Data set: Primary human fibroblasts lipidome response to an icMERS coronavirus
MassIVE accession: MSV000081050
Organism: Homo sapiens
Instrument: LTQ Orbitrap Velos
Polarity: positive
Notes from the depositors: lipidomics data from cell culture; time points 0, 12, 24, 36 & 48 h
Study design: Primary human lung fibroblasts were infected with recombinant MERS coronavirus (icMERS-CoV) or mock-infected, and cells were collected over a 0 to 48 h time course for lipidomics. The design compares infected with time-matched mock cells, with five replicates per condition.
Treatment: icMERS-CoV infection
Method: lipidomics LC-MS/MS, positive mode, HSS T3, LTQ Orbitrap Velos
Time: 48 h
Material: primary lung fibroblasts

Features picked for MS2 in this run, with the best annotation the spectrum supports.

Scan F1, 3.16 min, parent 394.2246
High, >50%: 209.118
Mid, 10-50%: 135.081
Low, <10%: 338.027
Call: Bisphenol A bis(2,3-dihydroxypropyl) ether, CC(C)(c1ccc(OCC(O)CO)cc1)c1ccc(OCC(O)CO)cc1 or a close isomer (C21H28O6, [M+NH4]+).
Possible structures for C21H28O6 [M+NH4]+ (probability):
- 48% Bisphenol A bis(2,3-dihydroxypropyl) ether, CC(C)(c1ccc(OCC(O)CO)cc1)c1ccc(OCC(O)CO)cc1
- 52% none of these
Peak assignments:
- 209.118 C12H17O3+
- 135.081 C9H11O+

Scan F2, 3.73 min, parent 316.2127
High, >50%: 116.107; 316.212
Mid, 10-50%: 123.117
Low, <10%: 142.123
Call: Ion C16H30NO5+, likely [M+H]+ of C16H29NO5; structure open.
Possible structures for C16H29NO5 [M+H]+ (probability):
- 7% CCCON1C(C)(C)CC(OC(=O)CCC(=O)O)CC1(C)C
- 6% COCCN1C(C)(C)CC(OC(=O)CCC(=O)O)CC1(C)C (in silico)
- 87% none of these
Peak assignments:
- 316.212 precursor
- 142.123 C8H16NO+
- 123.117 C9H15+
- 116.107 C6H14NO+

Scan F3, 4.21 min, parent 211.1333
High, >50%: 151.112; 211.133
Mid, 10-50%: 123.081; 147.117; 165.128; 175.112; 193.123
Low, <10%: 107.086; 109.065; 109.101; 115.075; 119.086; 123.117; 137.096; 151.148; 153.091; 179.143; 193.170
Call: Level 3: related to the [M+H]+ ion of Methyl jasmonate, CCC=CCC1C(=O)CCC1CC(=O)OC, with -CH2 (-14.0157 Da). That gives C12H18O3 ([M+H]+). The formula is firmer than the structure.
Peak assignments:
- 211.133 precursor
- 193.123 C12H17O2+ loss of H2O
- 175.112 C12H15O+ loss of 2 H2O
- 165.128 C11H17O+ loss of CH2O2
- 151.112 C10H15O+ loss of C2H4O2
- 147.117 C11H15+ loss of CH2O2 + H2O
- 137.096 C9H13O+ loss of C3H6O2
- 123.117 C9H15+ loss of C3H4O3
- 123.081 C8H11O+ loss of C4H8O2
- 119.086 C9H11+ loss of C3H8O3
- 109.101 C8H13+
- 109.065 C7H9O+
- 107.086 C8H11+

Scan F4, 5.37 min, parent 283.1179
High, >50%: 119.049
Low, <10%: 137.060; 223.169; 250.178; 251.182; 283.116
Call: Ion C14H19O6+, likely [M+H]+ of C14H18O6; structure open.
Peak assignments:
- 283.116 precursor
- 137.060 C8H9O2+
- 119.049 C8H7O+

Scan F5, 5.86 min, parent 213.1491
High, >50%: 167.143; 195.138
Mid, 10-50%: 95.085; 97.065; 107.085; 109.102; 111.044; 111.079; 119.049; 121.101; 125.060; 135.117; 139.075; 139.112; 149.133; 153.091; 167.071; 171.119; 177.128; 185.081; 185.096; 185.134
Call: The ion is C12H21O3+.
Peak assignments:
- 195.138 C12H19O2+ loss of H2O
- 177.128 C12H17O+ loss of 2 H2O
- 167.143 C11H19O+ loss of CH2O2
- 153.091 C9H13O2+ loss of C3H8O
- 149.133 C11H17+ loss of CH2O2 + H2O
- 139.112 C9H15O+ loss of C3H6O2
- 139.075 C8H11O2+ loss of C4H10O
- 135.117 C10H15+ loss of C2H6O3
- 125.060 C7H9O2+ loss of C5H12O
- 121.101 C9H13+ loss of C3H8O3
- 111.044 C6H7O2+
- 109.102 C8H13+
- 107.085 C8H11+
- 97.065 C6H9O+
- 95.085 C7H11+

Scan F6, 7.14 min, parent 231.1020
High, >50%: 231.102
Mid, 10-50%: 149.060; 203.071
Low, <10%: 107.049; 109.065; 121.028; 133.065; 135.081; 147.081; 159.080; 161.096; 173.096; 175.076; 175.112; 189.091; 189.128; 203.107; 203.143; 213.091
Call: The ion is C14H15O3+.
Peak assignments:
- 231.102 precursor
- 213.091 C14H13O2+ loss of H2O
- 203.107 C13H15O2+ loss of CO
- 203.071 C12H11O3+ loss of C2H4
- 189.091 C12H13O2+ loss of C2H2O
- 175.112 C12H15O+ loss of C2O2
- 175.076 C11H11O2+ loss of C3H4O
- 173.096 C12H13O+ loss of C2H2O2
- 161.096 C11H13O+ loss of C3H2O2
- 159.080 C11H11O+ loss of C3H4O2
- 149.060 C9H9O2+ loss of C5H6O
- 147.081 C10H11O+ loss of C4H4O2
- 135.081 C9H11O+ loss of C5H4O2
- 133.065 C9H9O+ loss of C5H6O2
- 121.028 C7H5O2+
- 109.065 C7H9O+
- 107.049 C7H7O+

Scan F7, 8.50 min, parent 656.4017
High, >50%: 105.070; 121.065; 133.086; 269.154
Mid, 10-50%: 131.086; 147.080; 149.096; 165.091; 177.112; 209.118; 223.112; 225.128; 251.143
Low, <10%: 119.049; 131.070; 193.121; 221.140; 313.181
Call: Ion C34H58NO11+, likely [M+NH4]+ of C34H54O11; structure open.
Possible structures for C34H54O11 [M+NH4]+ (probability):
- 8% CC(c1ccccc1)c1ccc(OCCOCCOCCOCCOCCOCCOCCOCCOCCOCCO)cc1 (in silico)
- 3% CC(c1ccccc1)c1ccccc1OCCOCCOCCOCCOCCOCCOCCOCCOCCOCCO (in silico)
- 89% none of these
Peak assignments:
- 313.181 C20H25O3+
- 269.154 C18H21O2+
- 251.143 C18H19O+
- 225.128 C16H17O+
- 223.112 C16H15O+
- 221.140 C10H21O5+
- 209.118 C12H17O3+
- 177.112 C8H17O4+
- 165.091 C10H13O2+
- 149.096 C10H13O+
- 147.080 C10H11O+
- 133.086 C6H13O3+
- 131.086 C10H11+
- 131.070 C6H11O3+
- 121.065 C8H9O+
- 119.049 C8H7O+
- 105.070 C8H9+

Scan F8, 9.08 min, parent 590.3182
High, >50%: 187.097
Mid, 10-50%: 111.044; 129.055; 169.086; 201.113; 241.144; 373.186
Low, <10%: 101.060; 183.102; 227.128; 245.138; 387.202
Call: Ion C28H48NO12+, likely [M+NH4]+ of C28H44O12; structure open.
Peak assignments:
- 387.202 C19H31O8+
- 373.186 C18H29O8+
- 245.138 C12H21O5+
- 241.144 C13H21O4+
- 227.128 C12H19O4+
- 201.113 C10H17O4+
- 187.097 C9H15O4+
- 183.102 C10H15O3+
- 169.086 C9H13O3+
- 129.055 C6H9O3+
- 111.044 C6H7O2+
- 101.060 C5H9O2+

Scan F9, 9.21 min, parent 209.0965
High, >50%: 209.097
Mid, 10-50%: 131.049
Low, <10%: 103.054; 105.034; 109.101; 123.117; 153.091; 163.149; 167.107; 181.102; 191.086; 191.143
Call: Ion C15H13O+, likely [M+H]+ of C15H12O; structure open.
Possible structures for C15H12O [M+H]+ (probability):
- 48% Chalcone, O=C(C=Cc1ccccc1)c1ccccc1
- 52% none of these
Peak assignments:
- 209.097 precursor
- 191.086 C15H11+ loss of H2O
- 181.102 C14H13+ loss of CO
- 131.049 C9H7O+ loss of C6H6
- 105.034 C7H5O+
- 103.054 C8H7+

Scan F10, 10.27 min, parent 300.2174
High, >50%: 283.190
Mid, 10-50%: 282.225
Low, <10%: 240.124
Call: The ion is C16H30NO4+.
Peak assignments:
- 283.190 C16H27O4+ loss of NH3

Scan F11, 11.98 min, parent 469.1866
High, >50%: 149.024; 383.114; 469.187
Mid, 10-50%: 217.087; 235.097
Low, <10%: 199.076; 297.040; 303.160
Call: Tentative composition C26H29O8+.
Peak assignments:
- 469.187 precursor
- 383.114 C21H19O7+ loss of C5H10O
- 303.160 C18H23O4+
- 297.040 C16H9O6+
- 235.097 C13H15O4+
- 217.087 C13H13O3+
- 199.076 C13H11O2+
- 149.024 C8H5O3+

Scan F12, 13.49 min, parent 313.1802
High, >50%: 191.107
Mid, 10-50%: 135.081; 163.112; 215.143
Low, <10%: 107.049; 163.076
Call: The ion is C20H25O3+.
Peak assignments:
- 215.143 C15H19O+ loss of C5H6O2
- 191.107 C12H15O2+
- 163.112 C11H15O+
- 163.076 C10H11O2+
- 135.081 C9H11O+
- 107.049 C7H7O+

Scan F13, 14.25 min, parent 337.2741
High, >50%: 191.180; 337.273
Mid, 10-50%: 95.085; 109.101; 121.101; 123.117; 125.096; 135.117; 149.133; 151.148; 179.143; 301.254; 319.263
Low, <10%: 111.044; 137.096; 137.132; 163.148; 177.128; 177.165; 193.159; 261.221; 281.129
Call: The ion is C21H37O3+.
Peak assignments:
- 337.273 precursor
- 319.263 C21H35O2+ loss of H2O
- 301.254 C21H33O+ loss of 2 H2O
- 261.221 C18H29O+ loss of C3H8O2
- 193.159 C13H21O+
- 191.180 C14H23+
- 179.143 C12H19O+
- 177.165 C13H21+
- 177.128 C12H17O+
- 163.148 C12H19+
- 151.148 C11H19+
- 149.133 C11H17+
- 137.132 C10H17+
- 137.096 C9H13O+
- 135.117 C10H15+
- 125.096 C8H13O+
- 123.117 C9H15+
- 121.101 C9H13+
- 111.044 C6H7O2+
- 109.101 C8H13+
- 95.085 C7H11+

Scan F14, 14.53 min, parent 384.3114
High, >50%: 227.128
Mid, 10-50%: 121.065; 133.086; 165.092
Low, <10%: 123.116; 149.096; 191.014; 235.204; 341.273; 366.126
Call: The ion is C22H42NO4+. Class: Benzene and substituted derivatives.
Peak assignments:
- 227.128 C12H19O4+
- 165.092 C10H13O2+
- 149.096 C10H13O+
- 123.116 C9H15+
- 121.065 C8H9O+

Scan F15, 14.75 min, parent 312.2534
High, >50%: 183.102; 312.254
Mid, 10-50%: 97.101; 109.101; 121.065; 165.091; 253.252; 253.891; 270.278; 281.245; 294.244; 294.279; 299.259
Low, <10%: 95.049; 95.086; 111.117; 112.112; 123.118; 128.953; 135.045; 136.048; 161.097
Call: Tentative composition C18H34NO3+.
Possible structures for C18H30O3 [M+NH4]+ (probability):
- 44% NP-40, CC(C)(C)CC(C)(C)c1ccc(OCCOCCO)cc1
- 56% none of these
Peak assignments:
- 312.254 precursor
- 294.244 C18H32NO2+ loss of H2O
- 253.252 C17H33O+ loss of CHNO2
- 183.102 C10H15O3+
- 165.091 C10H13O2+
- 161.097 C11H13O+
- 135.045 C8H7O2+
- 123.118 C9H15+
- 121.065 C8H9O+
- 111.117 C8H15+
- 109.101 C8H13+
- 97.101 C7H13+
- 95.086 C7H11+
- 95.049 C6H7O+

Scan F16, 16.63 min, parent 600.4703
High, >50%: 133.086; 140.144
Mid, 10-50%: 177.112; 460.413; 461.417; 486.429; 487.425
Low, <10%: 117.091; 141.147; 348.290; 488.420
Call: The ion is C30H66NO10+.
Peak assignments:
- 177.112 C8H17O4+
- 133.086 C6H13O3+
- 117.091 C6H13O2+

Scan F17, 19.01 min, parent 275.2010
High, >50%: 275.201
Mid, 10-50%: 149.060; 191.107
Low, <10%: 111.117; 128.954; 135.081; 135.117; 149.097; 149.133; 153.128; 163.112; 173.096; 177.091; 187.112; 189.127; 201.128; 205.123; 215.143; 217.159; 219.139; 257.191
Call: The ion is C18H27O2+.
Peak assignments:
- 275.201 precursor
- 257.191 C18H25O+ loss of H2O
- 219.139 C14H19O2+ loss of C4H8
- 217.159 C15H21O+ loss of C3H6O
- 215.143 C15H19O+ loss of C3H8O
- 205.123 C13H17O2+ loss of C5H10
- 201.128 C14H17O+ loss of C4H10O
- 191.107 C12H15O2+ loss of C6H12
- 189.127 C13H17O+ loss of C5H10O
- 187.112 C13H15O+ loss of C5H12O
- 177.091 C11H13O2+ loss of C7H14
- 173.096 C12H13O+
- 163.112 C11H15O+
- 153.128 C10H17O+
- 149.133 C11H17+
- 149.097 C10H13O+
- 149.060 C9H9O2+
- 135.117 C10H15+
- 135.081 C9H11O+
- 111.117 C8H15+

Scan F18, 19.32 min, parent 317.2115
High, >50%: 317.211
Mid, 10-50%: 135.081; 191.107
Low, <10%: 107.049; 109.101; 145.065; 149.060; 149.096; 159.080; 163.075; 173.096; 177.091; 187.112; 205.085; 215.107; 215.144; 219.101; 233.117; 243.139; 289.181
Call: The ion is C20H29O3+.
Peak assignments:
- 317.211 precursor
- 289.181 C18H25O3+ loss of C2H4
- 243.139 C16H19O2+ loss of C4H10O
- 233.117 C14H17O3+ loss of C6H12
- 219.101 C13H15O3+ loss of C7H14
- 215.144 C15H19O+
- 215.107 C14H15O2+
- 205.085 C12H13O3+
- 191.107 C12H15O2+
- 187.112 C13H15O+
- 177.091 C11H13O2+
- 173.096 C12H13O+
- 163.075 C10H11O2+
- 159.080 C11H11O+
- 149.096 C10H13O+
- 149.060 C9H9O2+
- 145.065 C10H9O+
- 135.081 C9H11O+
- 109.101 C8H13+
- 107.049 C7H7O+

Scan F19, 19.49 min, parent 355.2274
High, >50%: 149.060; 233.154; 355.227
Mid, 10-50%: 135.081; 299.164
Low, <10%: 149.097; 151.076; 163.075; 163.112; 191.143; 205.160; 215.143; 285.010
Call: The ion is C23H31O3+.
Peak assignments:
- 355.227 precursor
- 299.164 C19H23O3+ loss of C4H8
- 233.154 C15H21O2+
- 215.143 C15H19O+
- 191.143 C13H19O+
- 163.112 C11H15O+
- 163.075 C10H11O2+
- 151.076 C9H11O2+
- 149.097 C10H13O+
- 149.060 C9H9O2+
- 135.081 C9H11O+

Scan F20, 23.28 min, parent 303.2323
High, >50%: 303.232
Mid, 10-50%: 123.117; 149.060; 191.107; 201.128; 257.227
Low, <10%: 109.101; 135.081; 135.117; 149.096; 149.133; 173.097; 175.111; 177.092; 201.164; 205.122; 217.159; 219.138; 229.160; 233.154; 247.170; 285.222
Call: The ion is C20H31O2+.
Peak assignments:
- 303.232 precursor
- 285.222 C20H29O+ loss of H2O
- 257.227 C19H29+ loss of CH2O2
- 247.170 C16H23O2+ loss of C4H8
- 233.154 C15H21O2+ loss of C5H10
- 229.160 C16H21O+ loss of C4H10O
- 219.138 C14H19O2+ loss of C6H12
- 217.159 C15H21O+ loss of C5H10O
- 205.122 C13H17O2+ loss of C7H14
- 201.164 C15H21+
- 201.128 C14H17O+
- 191.107 C12H15O2+
- 177.092 C11H13O2+
- 175.111 C12H15O+
- 173.097 C12H13O+
- 149.133 C11H17+
- 149.096 C10H13O+
- 149.060 C9H9O2+
- 135.117 C10H15+
- 135.081 C9H11O+
- 123.117 C9H15+
- 109.101 C8H13+
